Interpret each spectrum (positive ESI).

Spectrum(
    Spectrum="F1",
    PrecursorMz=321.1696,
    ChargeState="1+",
    data=[(321.169, 100, "C18H25O5+ precursor"), (303.159, 40, "C18H23O4+ loss of H2O"), (261.149, 19, "C16H21O3+ loss of C2H4O2"), (257.154, 20, "C17H21O2+ loss of CH2O2 + H2O"), (243.138, 20, "C16H19O2+ loss of C2H6O3"), (159.117, 21, "C12H15+"), (159.081, 22, "C11H11O+"), (145.101, 20), (131.086, 20), (119.086, 24, "C9H11+"), (109.065, 24, "C7H9O+"), (107.086, 22, "C8H11+"), (105.070, 24, "C8H9+"), (95.086, 18, "C7H11+"), (95.050, 18, "C6H7O+"), (93.070, 21, "C7H9+"), (91.055, 18, "C7H7+"), (81.071, 20, "C6H9+")]
)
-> The ion is C18H25O5+. (p = 0.99). Eluted at 6.7 min.

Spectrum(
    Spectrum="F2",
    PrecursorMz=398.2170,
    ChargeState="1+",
    data=[(363.180, 100, "C20H27O6+ loss of H2O + NH3"), (345.169, 89, "C20H25O5+ loss of 2 H2O + NH3"), (303.159, 72, "C18H23O4+ loss of C2H9NO3"), (287.128, 21, "C17H19O4+"), (285.148, 7, "C18H21O3+"), (261.148, 10, "C16H21O3+"), (261.112, 5), (259.133, 8), (257.154, 5, "C17H21O2+"), (245.117, 5), (233.117, 5, "C14H17O3+"), (219.101, 5, "C13H15O3+"), (191.070, 15, "C11H11O3+"), (182.126, 5), (181.122, 5, "C11H17O2+"), (149.060, 6, "C9H9O2+"), (107.086, 4, "C8H11+"), (83.086, 6, "C6H11+")]
)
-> C20H32NO7+; most likely C20H28O7 as [M+NH4]+. No structure assigned. (p = 0.98). Eluted at 6.7 min.

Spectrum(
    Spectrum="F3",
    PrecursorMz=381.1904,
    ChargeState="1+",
    data=[(381.187, 26, "C20H29O7+ precursor"), (363.180, 42, "C20H27O6+ loss of H2O"), (345.169, 94, "C20H25O5+ loss of 2 H2O"), (303.159, 100, "C18H23O4+ loss of C2H6O3"), (287.128, 22, "C17H19O4+ loss of C3H10O3"), (285.149, 12, "C18H21O3+ loss of C2H8O4"), (261.149, 22, "C16H21O3+"), (259.133, 11, "C16H19O3+"), (245.117, 10, "C15H17O3+"), (233.117, 9, "C14H17O3+"), (219.101, 11, "C13H15O3+"), (191.070, 26, "C11H11O3+"), (151.075, 10, "C9H11O2+"), (149.060, 15, "C9H9O2+"), (109.065, 9, "C7H9O+"), (107.086, 12, "C8H11+"), (93.070, 9, "C7H9+"), (83.086, 12, "C6H11+")]
)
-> C20H29O7+; most likely C20H28O7 as [M+H]+. No structure assigned. (p = 0.94). Eluted at 6.6 min.

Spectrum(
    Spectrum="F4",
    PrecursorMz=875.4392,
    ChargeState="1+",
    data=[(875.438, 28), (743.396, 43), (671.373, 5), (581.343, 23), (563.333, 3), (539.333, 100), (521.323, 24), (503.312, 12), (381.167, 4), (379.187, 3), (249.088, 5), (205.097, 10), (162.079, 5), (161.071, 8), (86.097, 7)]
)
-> No annotation. Eluted at 6.7 min.

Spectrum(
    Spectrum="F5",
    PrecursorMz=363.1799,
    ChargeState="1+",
    data=[(363.180, 37, "C20H27O6+ precursor"), (345.166, 66), (327.160, 12), (303.159, 100, "C18H23O4+ loss of C2H4O2"), (287.128, 23, "C17H19O4+ loss of C3H8O2"), (285.148, 17, "C18H21O3+ loss of C2H6O3"), (269.173, 14), (261.149, 22, "C16H21O3+"), (252.146, 60), (224.151, 14), (219.101, 13), (191.070, 37, "C11H11O3+"), (149.060, 22, "C9H9O2+"), (107.086, 13, "C8H11+"), (93.070, 12, "C7H9+"), (91.055, 26, "C7H7+"), (83.086, 12, "C6H11+"), (81.070, 12, "C6H9+")]
)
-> The ion is C20H27O6+. (p = 1.00). Eluted at 6.6 min.

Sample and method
Source given for the study: environmental samples
MS platform: Q Exactive
Sample metadata: method: IODA acquisition, positive mode; material: seawater dissolved organic matter
Study: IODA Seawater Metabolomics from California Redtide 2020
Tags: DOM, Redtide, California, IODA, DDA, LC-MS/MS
